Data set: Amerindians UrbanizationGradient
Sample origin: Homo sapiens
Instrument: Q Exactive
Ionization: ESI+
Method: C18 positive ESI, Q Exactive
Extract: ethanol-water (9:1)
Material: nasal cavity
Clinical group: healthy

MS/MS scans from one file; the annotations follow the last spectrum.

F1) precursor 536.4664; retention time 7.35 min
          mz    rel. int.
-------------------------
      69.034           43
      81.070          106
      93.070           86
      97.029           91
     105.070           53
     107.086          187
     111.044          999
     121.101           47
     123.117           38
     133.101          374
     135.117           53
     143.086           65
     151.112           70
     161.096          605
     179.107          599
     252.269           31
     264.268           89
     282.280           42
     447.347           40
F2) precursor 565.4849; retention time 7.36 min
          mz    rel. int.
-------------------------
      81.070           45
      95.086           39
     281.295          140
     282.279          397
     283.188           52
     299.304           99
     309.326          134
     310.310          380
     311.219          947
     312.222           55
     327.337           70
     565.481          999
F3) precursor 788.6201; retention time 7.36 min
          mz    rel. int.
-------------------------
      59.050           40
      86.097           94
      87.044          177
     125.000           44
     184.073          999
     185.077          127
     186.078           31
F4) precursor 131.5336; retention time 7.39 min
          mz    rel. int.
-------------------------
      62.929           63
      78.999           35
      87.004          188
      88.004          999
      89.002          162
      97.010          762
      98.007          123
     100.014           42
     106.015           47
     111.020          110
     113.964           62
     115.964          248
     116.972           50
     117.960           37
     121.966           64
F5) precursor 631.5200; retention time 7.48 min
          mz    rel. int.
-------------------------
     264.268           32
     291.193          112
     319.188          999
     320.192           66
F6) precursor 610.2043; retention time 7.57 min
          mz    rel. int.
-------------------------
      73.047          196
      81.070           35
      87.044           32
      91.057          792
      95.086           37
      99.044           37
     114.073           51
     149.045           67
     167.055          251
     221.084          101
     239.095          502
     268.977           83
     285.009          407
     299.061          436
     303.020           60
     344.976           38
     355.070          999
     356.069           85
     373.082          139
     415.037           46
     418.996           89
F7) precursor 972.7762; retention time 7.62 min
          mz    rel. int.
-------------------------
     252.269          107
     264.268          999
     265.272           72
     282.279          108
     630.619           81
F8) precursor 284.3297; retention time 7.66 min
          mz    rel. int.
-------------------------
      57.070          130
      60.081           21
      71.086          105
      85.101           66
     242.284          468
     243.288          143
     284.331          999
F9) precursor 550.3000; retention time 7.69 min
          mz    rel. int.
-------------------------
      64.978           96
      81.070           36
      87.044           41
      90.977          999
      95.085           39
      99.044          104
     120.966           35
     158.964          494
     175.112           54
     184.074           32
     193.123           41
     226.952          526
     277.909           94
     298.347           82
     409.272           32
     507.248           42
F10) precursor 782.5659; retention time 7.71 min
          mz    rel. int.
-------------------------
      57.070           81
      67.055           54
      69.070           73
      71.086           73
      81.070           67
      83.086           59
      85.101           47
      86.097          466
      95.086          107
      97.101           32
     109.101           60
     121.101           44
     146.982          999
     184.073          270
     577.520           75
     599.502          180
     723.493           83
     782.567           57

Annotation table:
F1 (536.4664): Best ion formula, uncertain: C33H62NO4+. Confidence 0.75.
Fragment ions: m/z 69.034 C4H5O+; m/z 81.070 C6H9+; m/z 93.070 C7H9+; m/z 97.029 C5H5O2+; m/z 105.070 C8H9+; m/z 107.086 C8H11+; m/z 111.044 C6H7O2+; m/z 135.117 C10H15+; m/z 143.086 C11H11+; m/z 151.112 C10H15O+; m/z 161.096 C11H13O+; m/z 179.107 C11H15O2+; m/z 264.268 C18H34N+; m/z 282.280 C18H36NO+
F2 (565.4849): Unassigned.
F3 (788.6201): Level 3: PC 36:1 | C44H86NO8P | [M+H]+.
Fragment ions: m/z 86.097 C5H12N+; m/z 87.044 C4H7O2+; m/z 125.000 C2H6O4P+; m/z 184.073 C5H15NO4P+
F4 (131.5336): Not annotated.
F5 (631.5200): Unknown.
F6 (610.2043): Not annotated.
F7 (972.7762): No confident match or formula.
F8 (284.3297): The ion is C19H42N+. Likely class: Organonitrogen compounds. Confidence 1.00.
Fragment ions: m/z 57.070 C4H9+; m/z 60.081 C3H10N+; m/z 71.086 C5H11+; m/z 85.101 C6H13+; m/z 242.284 C16H36N+ loss of C3H6; m/z 284.331 C19H42N+ precursor
F9 (550.3000): Unassigned.
F10 (782.5659): Lipid PC 34:1 (C42H82NO8P, [M+Na]+); chains and positions are not fixed.
Fragment ions: m/z 57.070 C4H9+; m/z 67.055 C5H7+; m/z 69.070 C5H9+; m/z 71.086 C5H11+; m/z 81.070 C6H9+; m/z 83.086 C6H11+; m/z 85.101 C6H13+; m/z 86.097 C5H12N+; m/z 95.086 C7H11+; m/z 109.101 C8H13+; m/z 146.982 C2H5NaO4P+; m/z 577.520 C37H69O4+; m/z 723.493 C39H73NaO8P+ loss of C3H9N; m/z 782.567 C42H82NNaO8P+ precursor
